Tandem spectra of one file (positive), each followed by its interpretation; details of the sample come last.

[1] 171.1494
171.1494 [100] [precursor]  89.0711 [62] [C3H9N2O+ loss of C6H10]  83.0858 [12] [C6H11+ loss of C3H8N2O]  88.9528 [7]  100.1121 [4] [C6H14N+ loss of C3H5NO]
125.0964 [3] [C8H13O+ loss of CH6N2]  107.0857 [2]  97.1013 [2]  143.0858 [2]  106.9632 [2]
C9H19N2O+; most likely C9H18N2O as [M+H]+. No structure assigned. Estimated probability 0.91. Retention time: 2.8 min.
Ranked candidates for C9H18N2O [M+H]+: 2-amino-N-cyclohexylpropanamide, CC(N)C(=O)NC1CCCCC1: 0.08 | 2-(methylamino)-N-(1-methylcyclopentyl)acetamide, CNCC(=O)NC1(C)CCCC1: 0.04 | 1-Cyclohexyl-3-ethylurea, CCNC(=O)NC1CCCCC1: 0.04 | other: 0.84

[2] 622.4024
89.0599 [100] [C4H9O2+]  133.0860 [72] [C6H13O3+]  177.1124 [23] [C8H17O4+]  87.0442 [15] [C4H7O2+]  131.0706 [6] [C6H11O3+]
221.1387 [4]  622.4086 [3] [precursor]  605.3763 [3]  175.0968 [3]  283.1750 [3]
C27H60NO14+; most likely C27H56O14 as [M+NH4]+. No structure assigned. Likely class: Organooxygen compounds. Estimated probability 0.95. Retention time: 2.6 min.
Ranked candidates for C27H56O14 [M+NH4]+: COCCOCCOCCOCCOCCOCCOCCOCCOCCOCCOCCOCCOCCO: 0.30 | CC(O)COCCOCCOCCOCCOCCOCCOCCOCCOCCOCCOCCOCCO (in silico): 0.04 | other: 0.66

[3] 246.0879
201.0660 [100] [C11H9N2O2+ loss of CH3NO]  229.0610 [40] [C12H9N2O3+ loss of NH3]  219.0768 [37] [C11H11N2O3+ loss of HCN]  246.0875 [33] [precursor]  158.0476 [15] [C9H6N2O+•]
186.0424 [3]  173.0712 [2] [C10H9N2O+ loss of C2H3NO2]  133.1012 [2]  175.1120 [2]  193.1223 [2]
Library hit: Dipyrimicin B; C12H11N3O3; [M+H]+; C(N)(=O)c1cc(OC)c(O)c(-c2ccccn2)n1. Belongs to Organoheterocyclic compounds / Pyridines and derivatives. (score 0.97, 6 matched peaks). Retention time: 2.7 min.

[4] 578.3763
89.0599 [100] [C4H9O2+]  133.0861 [72] [C6H13O3+]  177.1124 [23] [C8H17O4+]  87.0442 [14] [C4H7O2+]  561.3474 [6] [C25H53O13+ loss of NH3]
131.0703 [5] [C6H11O3+]  283.1743 [4] [C12H27O7+]  221.1375 [4]  175.0972 [4]  327.2017 [3]
C25H56NO13+; most likely C25H52O13 as [M+NH4]+. No structure assigned. Likely class: Organooxygen compounds. Estimated probability 1.00. Retention time: 2.6 min.
Ranked candidates for C25H52O13 [M+NH4]+: COCCOCCOCCOCCOCCOCCOCCOCCOCCOCCOCCOCCO: 0.30 | CC(O)COCCOCCOCCOCCOCCOCCOCCOCCOCCOCCOCCO: 0.13 | OCCCOCCOCCOCCOCCOCCOCCOCCOCCOCCOCCOCCO (in silico): 0.04 | other: 0.53

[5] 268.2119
89.0599 [100] [C4H9O2+ (piece *CCOCCO)]  251.1854 [68] [C12H27O5+ loss of NH3]  133.0861 [34] [C6H13O3+ (piece *CCOCCOCCO)]  145.1225 [19] [C8H17O2+ (piece *CCOCCOCCCC)]  195.1229 [19] [C8H19O5+ (piece *OCCOCCOCCOCCO)]
101.0962 [12] [C6H13O+ (piece *CCOCCCC)]  177.1124 [9]  83.0858 [4] [C6H11+]  189.1486 [3]  107.0705 [3]
C12H26O5, seen as [M+NH4]+; assigned to Tetraethyleneglycol monobutyl ether, CCCCOCCOCCOCCOCCO. Likely class: Organooxygen compounds. Estimated probability 0.92. Retention time: 2.9 min.
Ranked candidates for C12H26O5 [M+NH4]+: Tetraethyleneglycol monobutyl ether, CCCCOCCOCCOCCOCCO: 0.92 | other: 0.08

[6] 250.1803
250.1802 [100] [precursor]  136.1122 [29] [C9H14N+]  101.0599 [12] [C5H9O2+]  205.0973 [2]  151.0505 [2]
222.1254 [1]  121.0886 [1]  86.0966 [1]  177.1392 [1]  194.1178 [1]
Composition C15H24NO2+; not identified further. Estimated probability 0.99. Retention time: 2.7 min.

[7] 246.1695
169.1225 [100] [C10H17O2+ loss of C2H7NO2]  193.1225 [51] [C12H17O2+ loss of 2 H2O + NH3]  107.0856 [30] [C8H11+]  133.1013 [25] [C10H13+]  109.1013 [23] [C8H13+]
151.1119 [21] [C10H15O+ loss of C2H9NO3]  147.1170 [10] [C11H15+ loss of CH9NO4]  201.0662 [10]  123.1169 [9] [C9H15+]  105.0701 [9] [C8H9+]
C12H24NO4+; most likely C12H20O4 as [M+NH4]+. No structure assigned. Estimated probability 0.95. Retention time: 2.9 min.

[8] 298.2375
235.1696 [100] [C15H23O2+ loss of C2H9NO]  217.1596 [25] [C15H21O+ loss of C2H11NO2]  177.1273 [17]  109.0649 [15] [C7H9O+]  159.1174 [11] [C12H15+]
109.1014 [10] [C8H13+]  175.1481 [9]  298.2415 [9] [precursor]  107.0856 [9] [C8H11+]  125.0964 [9] [C8H13O+]
C17H32NO3+; most likely C17H28O3 as [M+NH4]+. No structure assigned. Estimated probability 0.94. Retention time: 2.9 min.

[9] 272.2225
201.1639 [100] [C15H21+ loss of H9NO3]  237.1851 [88] [C15H25O2+ loss of H2O + NH3]  219.1747 [37] [C15H23O+ loss of 2 H2O + NH3]  159.1170 [15] [C12H15+]  173.1366 [8]
161.1327 [6] [C12H17+]  249.1012 [5]  151.1120 [5]  107.0856 [5] [C8H11+]  145.1012 [5] [C11H13+]
C15H30NO3+; most likely C15H26O3 as [M+NH4]+. No structure assigned. Estimated probability 0.95. Retention time: 2.6 min.

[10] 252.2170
207.1595 [100] [C10H23O4+ loss of C2H7N]  89.0599 [61] [C4H9O2+]  151.0966 [40] [C6H15O4+]  133.0862 [33] [C6H13O3+]  252.2173 [30] [precursor]
84.0810 [25]  145.1224 [15]  101.0964 [10] [C6H13O+]  137.1192 [6]  91.0541 [6] [C7H7+]
Composition C12H30NO4+; not identified further. Likely class: Organooxygen compounds. Estimated probability 0.97. Retention time: 2.7 min.

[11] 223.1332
223.1331 [100] [precursor]  153.0548 [77] [C8H9O3+ loss of C5H10]  141.0547 [69] [C7H9O3+ loss of C6H10]  149.1327 [35] [C11H17+ loss of C2H2O3]  125.0234 [33] [C6H5O3+ loss of C7H14]
83.0857 [25] [C6H11+]  167.1066 [25] [C10H15O2+ loss of C3H4O]  121.1013 [22] [C9H13+]  107.0856 [21] [C8H11+]  177.1273 [19] [C12H17O+ loss of CH2O2]
Composition C13H19O3+; not identified further. Estimated probability 1.00. Retention time: 2.8 min.

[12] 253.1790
147.1169 [100] [C11H15+]  139.0754 [33] [C8H11O2+]  175.1483 [33] [C13H19+ loss of C2H6O3]  235.1694 [24] [C15H23O2+ loss of H2O]  193.1223 [17] [C12H17O2+ loss of C3H8O]
133.1012 [13] [C10H13+]  119.0857 [11] [C9H11+]  93.0700 [10] [C7H9+]  105.0699 [8] [C8H9+]  121.1013 [6] [C9H13+]
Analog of b-Caryophyllene oxide (C=C1CCC2OC2(C)CCC2C1CC2(C)C); mass difference +31.9898, +O2. That gives C15H24O3 ([M+H]+). The link is tentative. Retention time: 2.9 min.

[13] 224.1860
89.0598 [100] [C4H9O2+ (piece *CCOCCO)]  207.1593 [48] [C10H23O4+ loss of NH3]  151.0967 [41] [C6H15O4+ (piece *OCCOCCOCCO)]  133.0860 [36]  101.0962 [17] [C6H13O+ (piece *CCOCCCC)]
145.1224 [17] [C8H17O2+ (piece *CCOCCOCCCC)]  83.0858 [5] [C6H11+]  107.0704 [4]  119.1067 [1]
C10H22O4, seen as [M+NH4]+; assigned to Triethylene glycol monobutyl ether, CCCCOCCOCCOCCO. Likely class: Organooxygen compounds. Estimated probability 0.96. Retention time: 2.7 min.
Ranked candidates for C10H22O4 [M+NH4]+: Triethylene glycol monobutyl ether, CCCCOCCOCCOCCO: 0.96 | other: 0.04

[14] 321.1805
128.1071 [100] [C7H14NO+]  321.1807 [21] [precursor]  208.0970 [19] [C11H14NO3+]  174.1281 [13] [C12H16N+]  249.0758 [12]
174.1127 [10] [C8H16NO3+]  162.0917 [7] [C10H12NO+]  86.0966 [6] [C5H12N+]  120.0809 [6] [C8H10N+]  275.1753 [4] [C16H23N2O2+ loss of CH2O2]
C17H25N2O4+; most likely C17H24N2O4 as [M+H]+. No structure assigned. Likely class: Carboxylic acids and derivatives. Estimated probability 0.91. Retention time: 2.6 min.
Ranked candidates for C17H24N2O4 [M+H]+: CC(=O)NC(CC(C)C)C(=O)NC(Cc1ccccc1)C(=O)O: 0.14 | other: 0.86

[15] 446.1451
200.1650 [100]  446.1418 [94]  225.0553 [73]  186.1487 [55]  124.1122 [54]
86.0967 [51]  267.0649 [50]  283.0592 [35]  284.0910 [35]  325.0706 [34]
No confident match or formula. Retention time: 3.0 min.

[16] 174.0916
174.0916 [100] [precursor]  146.0602 [83] [C9H8NO+ loss of C2H4]  132.0445 [31] [C8H6NO+ loss of C3H6]  133.0523 [5]  146.0965 [5] [C10H12N+ loss of CO]
159.0683 [2]  118.0653 [2]  129.0701 [1]  132.0814 [1]  156.0815 [1]
Composition C11H12NO+; not identified further. Estimated probability 0.99. Retention time: 2.9 min.
Ranked candidates for C11H13NO2 [M+H-H2O]+: 3-hydroxy-3-propyl-1H-indol-2-one, CCCC1(O)C(=O)Nc2ccccc21: 0.08 | 3-(2-hydroxypropyl)-1H-indol-5-ol, CC(O)Cc1c[nH]c2ccc(O)cc12: 0.04 | other: 0.88

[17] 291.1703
144.1021 [100] [C7H14NO2+]  120.0809 [19] [C8H10N+]  98.0966 [17] [C6H12N+]  291.1714 [5] [precursor]  174.1280 [4]
86.0966 [3]  171.0654 [2]  178.0863 [2]  245.1399 [2]  116.1070 [1]
C16H23N2O3+; most likely C16H22N2O3 as [M+H]+. No structure assigned. Estimated probability 0.74. Retention time: 2.7 min.
Ranked candidates for C16H24N2O4 [M+H-H2O]+: Bestatin, CC(C)CC(NC(=O)C(O)C(N)Cc1ccccc1)C(=O)O: 0.11 | other: 0.89

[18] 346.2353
174.1491 [100] [C9H20NO2+]  145.0974 [58] [C6H13N2O2+]  173.0923 [30] [C7H13N2O3+]  101.0711 [11] [C4H9N2O+]  245.1862 [8] [C12H25N2O3+]
143.1180 [7] [C7H15N2O+]  84.0446 [4]  100.0758 [4]  118.0864 [3]  171.1129 [3]
C16H32N3O5+; most likely C16H31N3O5 as [M+H]+. No structure assigned. Likely class: Polypeptides. Estimated probability 0.90. Retention time: 2.9 min.

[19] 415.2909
86.0966 [100] [C5H12N+]  199.1807 [38] [C11H23N2O+]  227.1759 [19] [C12H23N2O2+]  171.1494 [12] [C9H19N2O+]  171.1130 [11] [C8H15N2O2+]
146.1180 [11] [C7H16NO2+]  217.1551 [10] [C10H21N2O3+]  189.1239 [9] [C8H17N2O3+]  199.1443 [9] [C10H19N2O2+]  143.1181 [9] [C7H15N2O+]
C20H39N4O5+; most likely C20H38N4O5 as [M+H]+. No structure assigned. Likely class: Polypeptides. Estimated probability 0.94. Retention time: 2.8 min.

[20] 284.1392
130.0653 [100] [C9H8N+ indolylmethyl (quinolinium)]  284.1400 [23] [precursor]  170.0602 [11] [C11H8NO+]  132.0808 [6] [C9H10N+ (piece *Cc1c[nH]c2ccccc12)]  197.0123 [3]
159.0918 [3] [C10H11N2+ tryptophan immonium]  242.1750 [2]  249.1604 [2]  153.0659 [2] [C7H9N2O2+ (piece *C1NC(=O)C2CCCN2C1=O)]  266.1841 [1]
C16H17N3O2, seen as [M+H]+. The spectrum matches cyclo(L-Trp-L-Pro), O=C1NC(Cc2c[nH]c3ccccc23)C(=O)N2CCCC12 (MSI level 2). Compound class: Organic acids and derivatives / Carboxylic acids and derivatives. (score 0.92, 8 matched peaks). Retention time: 2.6 min.

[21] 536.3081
240.1344 [100] [C11H18N3O3+]  86.0966 [79] [C5H12N+]  343.2343 [64] [C16H31N4O4+]  143.1180 [53] [C7H15N2O+]  166.0864 [43] [C9H12NO2+]
183.1129 [40] [C9H15N2O2+]  258.1447 [35] [C11H20N3O4+]  201.1234 [33] [C9H17N2O3+]  371.2292 [30] [C17H31N4O5+]  173.1286 [29] [C8H17N2O2+]
C26H42N5O7+; most likely C26H41N5O7 as [M+H]+. No structure assigned. Likely class: Polypeptides. Estimated probability 1.00. Retention time: 2.7 min.

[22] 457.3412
86.0966 [100] [C5H12N+]  185.1650 [40] [C10H21N2O+]  213.1600 [36] [C11H21N2O2+]  245.1861 [35] [C12H25N2O3+]  199.1808 [16] [C11H23N2O+]
227.1759 [15] [C12H23N2O2+]  231.1702 [10] [C11H23N2O3+]  140.1436 [8] [C9H18N+]  326.2436 [8] [C17H32N3O3+]  253.2269 [3]
C23H45N4O5+; most likely C23H44N4O5 as [M+H]+. No structure assigned. Estimated probability 0.97. Retention time: 2.9 min.

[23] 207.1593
89.0598 [100] [C4H9O2+]  133.0860 [15] [C6H13O3+ loss of C4H10O]  101.0962 [14] [C6H13O+]  151.0967 [10] [C6H15O4+ loss of C4H8]  83.0858 [6] [C6H11+]
145.1224 [4]  107.0704 [3]  207.1590 [2] [precursor]
Composition C10H23O4+; not identified further. Likely class: Organooxygen compounds. Estimated probability 1.00. Retention time: 2.7 min.

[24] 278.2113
278.2110 [100] [precursor]  91.0543 [39] [C7H7+]  186.1490 [21] [C10H20NO2+ loss of C7H8]  86.0603 [1]  219.1745 [1]
101.0597 [1]  232.1809 [1]  255.0544 [1]  159.1169 [1]
C17H28NO2+; most likely C17H27NO2 as [M+H]+. No structure assigned. Estimated probability 0.93. Retention time: 2.6 min.
Ranked candidates for C17H27NO2 [M+H]+: 1-(3,5-dimethylpiperidin-1-yl)-3-phenylmethoxypropan-2-ol, CC1CC(C)CN(CC(O)COCc2ccccc2)C1: 0.11 | other: 0.89

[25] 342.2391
126.1279 [100] [C8H16N+]  342.2394 [43] [precursor]  140.1435 [39] [C9H18N+]  239.2120 [37] [C14H27N2O+]  225.1965 [36] [C13H25N2O+]
243.1703 [24] [C12H23N2O3+ loss of C5H9NO]  324.2282 [18] [C17H30N3O3+ loss of H2O]  229.1551 [11] [C11H21N2O3+]  253.1912 [11] [C14H25N2O2+ loss of C3H7NO2]  183.1494 [10] [C10H19N2O+]
C17H32N3O4+; most likely C17H31N3O4 as [M+H]+. No structure assigned. Estimated probability 0.76. Retention time: 2.6 min.

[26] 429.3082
86.0966 [100] [C5H12N+]  199.1807 [38] [C11H23N2O+]  227.1759 [27] [C12H23N2O2+]  185.1287 [21] [C9H17N2O2+]  157.1338 [17] [C8H17N2O+]
203.1392 [16] [C9H19N2O3+]  132.1020 [11] [C6H14NO2+]  245.1859 [11] [C12H25N2O3+]  298.2122 [10] [C15H28N3O3+]  253.1899 [2]
C21H41N4O5+; most likely C21H40N4O5 as [M+H]+. No structure assigned. Likely class: Polypeptides. Estimated probability 0.97. Retention time: 2.7 min.

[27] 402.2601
185.1650 [100] [C10H21N2O+]  86.0966 [95] [C5H12N+]  190.1075 [36] [C8H16NO4+]  213.1600 [36] [C11H21N2O2+]  144.1021 [12] [C7H14NO2+]
88.0395 [6] [C3H6NO2+]  289.1754 [6] [C13H25N2O5+]  186.1485 [4]  130.0863 [2]  84.0808 [2]
C19H36N3O6+; most likely C19H35N3O6 as [M+H]+. No structure assigned. Likely class: Polypeptides. Estimated probability 0.96. Retention time: 2.9 min.

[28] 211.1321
193.1221 [100] [C12H17O2+ loss of H2O]  133.1012 [76] [C10H13+ loss of C2H6O3]  109.1013 [55] [C8H13+]  147.1169 [42] [C11H15+ loss of CH2O2 + H2O]  151.1119 [33] [C10H15O+ loss of C2H4O2]
105.0700 [30] [C8H9+]  107.0856 [26] [C8H11+]  175.1119 [25] [C12H15O+ loss of 2 H2O]  123.1169 [23] [C9H15+ loss of C3H4O3]  81.0701 [22] [C6H9+]
C12H18O3, [M+H]+: Jasmonic acid or an isomer (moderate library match). CCC=CCC1C(=O)CCC1CC(=O)O. Class: Lipids and lipid-like molecules / Fatty Acyls. Retention time: 2.9 min.

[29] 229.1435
169.1225 [100] [C10H17O2+ loss of C2H4O2]  107.0857 [37] [C8H11+]  193.1225 [31] [C12H17O2+ loss of 2 H2O]  133.1013 [24] [C10H13+ loss of C2H8O4]  151.1120 [23] [C10H15O+ loss of C2H6O3]
109.1013 [19] [C8H13+]  147.1170 [13] [C11H15+ loss of CH6O4]  175.1119 [10] [C12H15O+ loss of 3 H2O]  105.0700 [10] [C8H9+]  211.1331 [9] [C12H19O3+ loss of H2O]
C12H21O4+; most likely C12H20O4 as [M+H]+. No structure assigned. Estimated probability 0.79. Retention time: 2.9 min.

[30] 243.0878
243.0878 [100] [precursor]  172.0871 [14] [C10H10N3+ loss of C2HNO2]  216.0772 [13] [C11H10N3O2+ loss of HCN]  200.0819 [3] [C11H10N3O+ loss of HNCO]  198.0660 [2] [C11H8N3O+ loss of CH3NO]
218.0929 [1]  190.0977 [1]  174.1027 [1]
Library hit: lumichrome; C12H10N4O2; [M+H]+; Cc1cc2nc3[nH]c(=O)[nH]c(=O)c3nc2cc1C. Compound class: Organoheterocyclic compounds > Pteridines and derivatives. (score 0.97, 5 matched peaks). Retention time: 2.7 min.

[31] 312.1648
119.0340 [100] [C4H7O4+]  161.0446 [86] [C6H9O5+]  118.0499 [52]  221.0660 [44]  189.0395 [37]
203.0551 [21]  133.0496 [15] [C5H9O4+]  175.0967 [13] [C8H15O4+]  143.0704 [13] [C7H11O3+]  171.0289 [12] [C7H7O5+]
Composition C12H26NO8+; not identified further. This ion alone may not settle the call. Estimated probability 0.96. Retention time: 2.8 min.

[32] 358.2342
358.2343 [100] [precursor]  340.2236 [85] [C17H30N3O4+ loss of H2O]  86.0966 [73] [C5H12N+]  199.1807 [49] [C11H23N2O+]  298.2009 [21] [C16H28NO4+ loss of CH4N2O]
242.1865 [18] [C12H24N3O2+]  227.1757 [16] [C12H23N2O2+]  124.1122 [9] [C8H14N+]  280.1906 [6] [C16H26NO3+ loss of CH6N2O2]  76.0509 [6]
C17H32N3O5+; most likely C17H31N3O5 as [M+H]+. No structure assigned. Estimated probability 0.84. Retention time: 2.7 min.

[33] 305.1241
259.1190 [100] [C13H15N4O2+ loss of CH2O2]  241.1085 [21] [C13H13N4O+ loss of CH2O2 + H2O]  305.1247 [20] [precursor]  206.0563 [17] [C9H8N3O3+ loss of C5H9NO]  178.0612 [15] [C8H8N3O2+]
223.0975 [4]  112.0756 [4]  140.0705 [2]  86.0966 [2]  241.0844 [1]
C14H17N4O4+; most likely C14H16N4O4 as [M+H]+. No structure assigned. Likely class: Carboxylic acids and derivatives. Estimated probability 0.98. Retention time: 2.9 min.
Ranked candidates for C14H16N4O4 [M+H]+: Cc1nc2ccc(C(=O)NC(C(=O)O)C(C)C)nc2c(=O)[nH]1 (in silico): 0.10 | other: 0.90

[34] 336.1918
143.1180 [100] [C7H15N2O+]  86.0966 [55] [C5H12N+]  120.0809 [51] [C8H10N+]  166.0864 [37] [C9H12NO2+]  171.1129 [20] [C8H15N2O2+]
233.1650 [6] [C14H21N2O+]  177.1020 [3]  123.0803 [2]  223.1072 [1]  261.1595 [1]
C17H26N3O4+; most likely C17H25N3O4 as [M+H]+. No structure assigned. Estimated probability 1.00. Retention time: 2.6 min.
Ranked candidates for C17H25N3O4 [M+H]+: Gly-Leu-Phe, CC(C)CC(NC(=O)CN)C(=O)NC(Cc1ccccc1)C(=O)O: 0.20 | Leu-Gly-Phe, CC(C)CC(N)C(=O)NCC(=O)NC(Cc1ccccc1)C(=O)O: 0.05 | Val-Ala-Phe, CC(NC(=O)C(N)C(C)C)C(=O)NC(Cc1ccccc1)C(=O)O: 0.04 | other: 0.71

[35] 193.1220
133.1013 [100] [C10H13+ loss of C2H4O2]  147.1169 [55] [C11H15+ loss of CH2O2]  193.1219 [47] [precursor]  105.0700 [39] [C8H9+ loss of C4H8O2]  119.0857 [26] [C9H11+ loss of C3H6O2]
175.1119 [21] [C12H15O+ loss of H2O]  107.0856 [12] [C8H11+ loss of C4H6O2]  91.0543 [11] [C7H7+]  151.1120 [9] [C10H15O+ loss of C2H2O]  157.1014 [8] [C12H13+ loss of 2 H2O]
Composition C12H17O2+; not identified further. Estimated probability 1.00. Retention time: 2.9 min.

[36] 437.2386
86.0966 [100] [C5H12N+]  159.0767 [16] [C6H11N2O3+]  272.1604 [14] [C12H22N3O4+]  279.1702 [9] [C15H23N2O3+]  166.0865 [9] [C9H12NO2+]
120.0809 [9] [C8H10N+]  131.0817 [7] [C5H11N2O2+]  227.1394 [6] [C11H19N2O3+]  143.1180 [6] [C7H15N2O+]  324.1888 [3]
C21H33N4O6+; most likely C21H32N4O6 as [M+H]+. No structure assigned. Likely class: Polypeptides. Estimated probability 0.99. Retention time: 2.6 min.

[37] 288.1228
253.0860 [100] [C16H13O3+ loss of H2O + NH3]  270.1124 [93] [C16H16NO3+ loss of H2O]  271.0964 [84] [C16H15O4+ loss of NH3]  175.0756 [78] [C11H11O2+]  229.0862 [49] [C14H13O3+ loss of C2H5NO]
203.0704 [44] [C12H11O3+ loss of C4H7NO]  225.0913 [22] [C15H13O2+ loss of CH5NO2]  243.1019 [21] [C15H15O3+ loss of CH3NO]  252.1021 [19] [C16H14NO2+ loss of 2 H2O]  211.0757 [12] [C14H11O2+ loss of C2H7NO2]
Composition C16H18NO4+; not identified further. Estimated probability 1.00. Retention time: 2.7 min.

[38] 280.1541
234.1491 [100] [C14H20NO2+ loss of CH2O2]  178.0865 [57] [C10H12NO2+]  132.0809 [52] [C9H10N+]  280.1534 [17] [precursor]  144.0809 [13] [C10H10N+]
105.0699 [2]  224.0912 [1]
Composition C15H22NO4+; not identified further. Likely class: Carboxylic acids and derivatives. Estimated probability 1.00. Retention time: 2.8 min.

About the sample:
Organism: Amycolatopsis
Acquired on: Q-Exactive
Preparation in this study: Cell culture extracts analysed by LC-MS/MS on a Q-Exactive instrument.
Study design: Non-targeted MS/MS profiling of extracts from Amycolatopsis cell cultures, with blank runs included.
Sample metadata: method: Q-Exactive LC-MS/MS; material: cell culture extract
Dataset: Amycolatopsis Extracts
Tags: Amycolatopsis, LC-MS/MS, extracts
